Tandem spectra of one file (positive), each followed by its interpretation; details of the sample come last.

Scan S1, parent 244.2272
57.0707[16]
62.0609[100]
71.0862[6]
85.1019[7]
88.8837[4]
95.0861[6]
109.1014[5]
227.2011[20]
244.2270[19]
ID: N-lauroylethanolamine, C14H29NO2, [M+H]+, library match (level 2). SMILES CCCCCCCCCCCC(=O)NCCO Shorthand NAE 12:0. Branching and double-bond position are not determined by this spectrum. tR 239 s.
Peak assignments: 57.0707 C4H9+; 62.0609 C2H8NO+; 71.0862 C5H11+; 95.0861 C7H11+; 109.1014 C8H13+; 227.2011 C14H27O2+ loss of NH3; 244.2270 C14H30NO2+ (precursor)

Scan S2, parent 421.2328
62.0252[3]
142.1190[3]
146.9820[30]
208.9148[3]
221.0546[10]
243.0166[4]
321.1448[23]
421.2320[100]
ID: [M+Na]+ of C18H39O7P: Tri(butoxyethyl)phosphate, CCCCOCCOP(=O)(OCCOCCCC)OCCOCCCC. Class: Organic phosphoric acids and derivatives. Another ion of the same compound would help confirm this. Estimated probability 0.90. tR 247 s.
Peak assignments: 146.9820 C2H5NaO4P+; 321.1448 C12H27NaO6P+; 421.2320 C18H39NaO7P+ (precursor)

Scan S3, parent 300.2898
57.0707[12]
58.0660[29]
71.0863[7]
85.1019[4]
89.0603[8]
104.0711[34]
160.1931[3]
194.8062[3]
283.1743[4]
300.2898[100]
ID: The ion is C18H38NO2+. Estimated probability 1.00. tR 251 s.
Chance of each structure: laurcetium, CCCCCCCCCCCC[N+](C)(C)CC(=O)OCC as [M]+ (6%); carboxymethyl-dimethyl-tetradecylazanium, CCCCCCCCCCCCCC[N+](C)(C)CC(=O)O as [M+H]+ (4%); not listed (90%)
Peak assignments: 57.0707 C4H9+; 58.0660 C3H8N+; 71.0863 C5H11+; 85.1019 C6H13+; 104.0711 C4H10NO2+; 300.2898 C18H38NO2+ (precursor)

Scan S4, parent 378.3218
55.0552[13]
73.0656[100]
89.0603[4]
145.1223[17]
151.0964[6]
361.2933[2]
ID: The ion is C20H44NO5+. Estimated probability 0.98. tR 254 s.
Chance of each structure: 1,6,11,16,21-pentaoxacyclopentacosane, C1CCOCCCCOCCCCOCCCCOCCCCOC1 as [M+NH4]+ (49%); 4-[4-[4-[4-(4-aminobutoxy)butoxy]butoxy]butoxy]butan-1-ol, NCCCCOCCCCOCCCCOCCCCOCCCCO as [M+H]+ (6%); not listed (45%)
Peak assignments: 55.0552 C4H7+; 73.0656 C4H9O+; 145.1223 C8H17O2+; 151.0964 C6H15O4+

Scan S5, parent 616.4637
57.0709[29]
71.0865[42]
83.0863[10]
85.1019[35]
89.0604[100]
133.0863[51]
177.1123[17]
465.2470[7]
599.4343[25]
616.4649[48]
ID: Likely formula C30H62O11 ([M+NH4]+, ion C30H66NO11+). Class: Organooxygen compounds. Estimated probability 0.96. tR 265 s.
Chance of each structure for C30H62O11 [M+NH4]+: CCCCCCCCCCOCCOCCOCCOCCOCCOCCOCCOCCOCCOCCO (46%); not listed (54%)
Peak assignments: 57.0709 C4H9+; 71.0865 C5H11+; 83.0863 C6H11+; 85.1019 C6H13+; 89.0604 C4H9O2+; 133.0863 C6H13O3+; 177.1123 C8H17O4+; 616.4649 C30H66NO11+ (precursor)

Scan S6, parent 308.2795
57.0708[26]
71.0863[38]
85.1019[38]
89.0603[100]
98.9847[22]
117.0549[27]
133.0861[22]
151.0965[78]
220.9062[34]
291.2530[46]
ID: Likely formula C16H34O4 ([M+NH4]+, ion C16H38NO4+). Class: Organooxygen compounds. Estimated probability 0.92. tR 268 s.
Chance of each structure for C16H34O4 [M+NH4]+: 2-[2-(2-decoxyethoxy)ethoxy]ethanol, CCCCCCCCCCOCCOCCOCCO (49%); 2-[2-[2-(8-methylnonoxy)ethoxy]ethoxy]ethanol, CC(C)CCCCCCCOCCOCCOCCO (14%); 2-[2-[2-(3-methylnonoxy)ethoxy]ethoxy]ethanol, CCCCCCC(C)CCOCCOCCOCCO (6%); 2-[2-[2-(7-methylnonoxy)ethoxy]ethoxy]ethanol, CCC(C)CCCCCCOCCOCCOCCO (4%); not listed (27%)
Peak assignments: 57.0708 C4H9+; 71.0863 C5H11+; 85.1019 C6H13+; 117.0549 C5H9O3+; 151.0965 C6H15O4+

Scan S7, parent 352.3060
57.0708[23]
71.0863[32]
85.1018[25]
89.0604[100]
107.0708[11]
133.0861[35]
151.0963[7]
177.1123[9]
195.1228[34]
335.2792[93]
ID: Likely formula C18H38O5 ([M+NH4]+, ion C18H42NO5+). Class: Organooxygen compounds. Estimated probability 0.97. tR 276 s.
Chance of each structure for C18H38O5 [M+NH4]+: 2-[2-[2-(2-decoxyethoxy)ethoxy]ethoxy]ethanol, CCCCCCCCCCOCCOCCOCCOCCO (37%); 2-[2-[2-[2-(8-methylnonoxy)ethoxy]ethoxy]ethoxy]ethanol, CC(C)CCCCCCCOCCOCCOCCOCCO (5%); not listed (58%)
Peak assignments: 57.0708 C4H9+; 71.0863 C5H11+; 85.1018 C6H13+; 107.0708 C4H11O3+; 151.0963 C6H15O4+; 195.1228 C8H19O5+

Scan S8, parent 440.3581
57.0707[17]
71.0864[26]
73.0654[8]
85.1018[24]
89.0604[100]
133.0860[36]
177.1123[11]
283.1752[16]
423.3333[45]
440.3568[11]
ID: Likely formula C22H46O7 ([M+NH4]+, ion C22H50NO7+). Class: Organooxygen compounds. Estimated probability 0.94. tR 278 s.
Chance of each structure for C22H46O7 [M+NH4]+: CCCCCCCCCCOCCOCCOCCOCCOCCOCCO (45%); CC(C)CCCCCCCOCCOCCOCCOCCOCCOCCO (6%); not listed (49%)
Peak assignments: 57.0707 C4H9+; 71.0864 C5H11+; 73.0654 C4H9O+; 85.1018 C6H13+; 89.0604 C4H9O2+; 133.0860 C6H13O3+; 177.1123 C8H17O4+; 423.3333 C22H47O7+ loss of NH3; 440.3568 C22H50NO7+ (precursor)

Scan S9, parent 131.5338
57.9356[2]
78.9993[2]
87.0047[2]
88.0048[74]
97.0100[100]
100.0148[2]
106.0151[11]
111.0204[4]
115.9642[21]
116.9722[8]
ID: No annotation. tR 282 s.

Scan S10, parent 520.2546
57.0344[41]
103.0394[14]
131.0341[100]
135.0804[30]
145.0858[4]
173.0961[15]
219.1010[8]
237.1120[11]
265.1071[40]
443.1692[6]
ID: Likely formula C27H34O9 ([M+NH4]+, ion C27H38NO9+). Estimated probability 0.94. tR 290 s.
Chance of each structure for C27H34O9 [M+NH4]+: CC(C)OCC(COc1ccc(C(C)(C)c2ccc(OCC(COC=O)OC=O)cc2)cc1)OC=O (in silico) (12%); not listed (88%)
Peak assignments: 57.0344 C3H5O+; 103.0394 C4H7O3+; 131.0341 C5H7O4+; 135.0804 C9H11O+; 173.0961 C12H13O+

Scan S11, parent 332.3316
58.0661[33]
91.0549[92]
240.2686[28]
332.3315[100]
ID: Benzyl-dimethyl-tetradecylammonium, CCCCCCCCCCCCCC[N+](C)(C)Cc1ccccc1 or a close isomer (C23H42N, [M]+). Class: Benzene and substituted derivatives. Estimated probability 0.97. tR 291 s.
Chance of each structure for C23H42N [M]+: Benzyl-dimethyl-tetradecylammonium, CCCCCCCCCCCCCC[N+](C)(C)Cc1ccccc1 (97%); not listed (3%)
Peak assignments: 58.0661 C3H8N+; 91.0549 C7H7+; 332.3315 C23H42N+ (precursor)

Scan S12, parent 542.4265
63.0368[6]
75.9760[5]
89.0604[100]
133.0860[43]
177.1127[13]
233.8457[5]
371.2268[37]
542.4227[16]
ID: Likely formula C27H56O9 ([M+NH4]+, ion C27H60NO9+). Class: Organooxygen compounds. Estimated probability 0.98. tR 292 s.
Chance of each structure for C27H56O9 [M+NH4]+: CCCCCCCCCCCOCCOCCOCCOCCOCCOCCOCCOCCO (18%); CCCCCCCCCC(C)OCCOCCOCCOCCOCCOCCOCCOCCO (in silico) (10%); CCCCCCCCC(CC)OCCOCCOCCOCCOCCOCCOCCOCCO (in silico) (4%); not listed (68%)
Peak assignments: 89.0604 C4H9O2+; 133.0860 C6H13O3+; 177.1127 C8H17O4+; 542.4227 C27H60NO9+ (precursor)

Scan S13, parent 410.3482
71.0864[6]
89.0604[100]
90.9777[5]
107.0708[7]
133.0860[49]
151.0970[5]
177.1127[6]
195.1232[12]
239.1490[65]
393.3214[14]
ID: Likely formula C21H44O6 ([M+NH4]+, ion C21H48NO6+). Estimated probability 0.97. tR 293 s.
Chance of each structure for C21H44O6 [M+NH4]+: 2-[2-[2-[2-(2-undecoxyethoxy)ethoxy]ethoxy]ethoxy]ethanol, CCCCCCCCCCCOCCOCCOCCOCCOCCO (43%); CCCCCCCCCC(C)OCCOCCOCCOCCOCCO (19%); CCCCCCCCC(CC)OCCOCCOCCOCCOCCO (6%); not listed (32%)
Peak assignments: 71.0864 C5H11+; 107.0708 C4H11O3+; 151.0970 C6H15O4+; 195.1232 C8H19O5+; 239.1490 C10H23O6+; 393.3214 C21H45O6+ loss of NH3

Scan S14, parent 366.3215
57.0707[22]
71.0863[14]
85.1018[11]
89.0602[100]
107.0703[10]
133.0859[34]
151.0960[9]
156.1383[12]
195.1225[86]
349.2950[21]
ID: Likely formula C19H40O5 ([M+NH4]+, ion C19H44NO5+). Class: Organooxygen compounds. Estimated probability 0.97. tR 293 s.
Chance of each structure for C19H40O5 [M+NH4]+: 2-[2-[2-(2-undecoxyethoxy)ethoxy]ethoxy]ethanol, CCCCCCCCCCCOCCOCCOCCOCCO (49%); not listed (51%)
Peak assignments: 57.0707 C4H9+; 71.0863 C5H11+; 85.1018 C6H13+; 107.0703 C4H11O3+; 156.1383 C9H18NO+; 195.1225 C8H19O5+

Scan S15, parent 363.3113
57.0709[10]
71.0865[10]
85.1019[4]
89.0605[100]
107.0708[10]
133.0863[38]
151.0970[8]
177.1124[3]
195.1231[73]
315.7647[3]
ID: C20H42O5, [M+H]+: 3,6,9,12-Tetraoxatetracosan-1-ol or an isomer (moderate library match). CCCCCCCCCCCCOCCOCCOCCOCCO Chain isomers are possible. tR 313 s.
Peak assignments: 57.0709 C4H9+; 71.0865 C5H11+; 85.1019 C6H13+; 107.0708 C4H11O3+; 151.0970 C6H15O4+; 195.1231 C8H19O5+

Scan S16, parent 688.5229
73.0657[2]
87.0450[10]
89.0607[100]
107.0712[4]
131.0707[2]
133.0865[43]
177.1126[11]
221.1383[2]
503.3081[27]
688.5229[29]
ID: Likely formula C34H70O12 ([M+NH4]+, ion C34H74NO12+). Class: Organooxygen compounds. Estimated probability 0.88. tR 315 s.
Chance of each structure for C34H70O12 [M+NH4]+: CCCCCCCCCCCCOCCOCCOCCOCCOCCOCCOCCOCCOCCOCCOCCO (31%); CCCCCCCCCCC(C)OCCOCCOCCOCCOCCOCCOCCOCCOCCOCCOCCO (in silico) (4%); not listed (65%)
Peak assignments: 87.0450 C4H7O2+; 89.0607 C4H9O2+; 133.0865 C6H13O3+; 177.1126 C8H17O4+; 503.3081 C22H47O12+; 688.5229 C34H74NO12+ (precursor)

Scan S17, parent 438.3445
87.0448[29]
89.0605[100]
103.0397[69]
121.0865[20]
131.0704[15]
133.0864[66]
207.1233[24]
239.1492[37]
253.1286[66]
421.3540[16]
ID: Likely formula C22H44O7 ([M+NH4]+, ion C22H48NO7+). Estimated probability 0.91. tR 315 s.
Chance of each structure for C22H44O7 [M+NH4]+: 3,6,9,12,15-Pentaoxaheptacosanoicacid, CCCCCCCCCCCCOCCOCCOCCOCCOCC(=O)O (15%); CCCCCCCCCCCCOC(=O)COCCOCCOCCOCCO (in silico) (4%); not listed (81%)
Peak assignments: 87.0448 C4H7O2+; 89.0605 C4H9O2+; 103.0397 C4H7O3+; 121.0865 C5H13O3+; 131.0704 C6H11O3+; 133.0864 C6H13O3+; 207.1233 C9H19O5+; 239.1492 C10H23O6+; 253.1286 C10H21O7+

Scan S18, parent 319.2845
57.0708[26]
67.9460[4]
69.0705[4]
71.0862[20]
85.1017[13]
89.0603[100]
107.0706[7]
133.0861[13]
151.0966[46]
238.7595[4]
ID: [M+H]+, C18H38O4, CCCCCCCCCCCCOCCOCCOCCO, Triethylene Glycol Monododecyl Ether [level 2] Chain isomers are possible. tR 320 s.
Peak assignments: 57.0708 C4H9+; 71.0862 C5H11+; 85.1017 C6H13+; 107.0706 C4H11O3+; 151.0966 C6H15O4+

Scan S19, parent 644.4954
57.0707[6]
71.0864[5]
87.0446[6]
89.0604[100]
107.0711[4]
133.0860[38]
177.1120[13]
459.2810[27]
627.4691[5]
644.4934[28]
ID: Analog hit: Polidocanol | CCCCCCCCCCCCOCCOCCOCCOCCOCCOCCOCCOCCOCCO | [M+NH4]+ | delta +44.0262 | +C2H4O. (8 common, 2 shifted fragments) Likely C32H66O11, observed as [M+NH4]+. The formula is firmer than the structure. tR 323 s.
Peak assignments: 57.0707 C4H9+; 71.0864 C5H11+; 87.0446 C4H7O2+; 89.0604 C4H9O2+; 107.0711 C4H11O3+; 133.0860 C6H13O3+; 177.1120 C8H17O4+; 459.2810 C20H43O11+; 627.4691 C32H67O11+ loss of NH3; 644.4934 C32H70NO11+ (precursor)

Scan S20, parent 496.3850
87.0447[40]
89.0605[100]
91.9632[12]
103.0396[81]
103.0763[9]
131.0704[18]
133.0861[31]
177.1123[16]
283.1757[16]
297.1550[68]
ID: Likely formula C25H50O8 ([M+NH4]+, ion C25H54NO8+). Class: Carboxylic acids and derivatives. Estimated probability 0.93. tR 334 s.
Chance of each structure for C25H50O8 [M+NH4]+: CCCCCCCCCCCCCOCCOCCOCCOCCOCCOCC(=O)O (7%); CCCCCCCCCCCCCOC(=O)COCCOCCOCCOCCOCCO (in silico) (3%); not listed (90%)
Peak assignments: 87.0447 C4H7O2+; 89.0605 C4H9O2+; 103.0396 C4H7O3+; 103.0763 C5H11O2+; 131.0704 C6H11O3+; 133.0861 C6H13O3+; 177.1123 C8H17O4+; 283.1757 C12H27O7+; 297.1550 C12H25O8+

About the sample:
Organism or sample type: Solanum tuberosum
Acquired on: Orbitrap
This injection: material: tuber skin (periderm); extract: methanol with 1% acetic acid
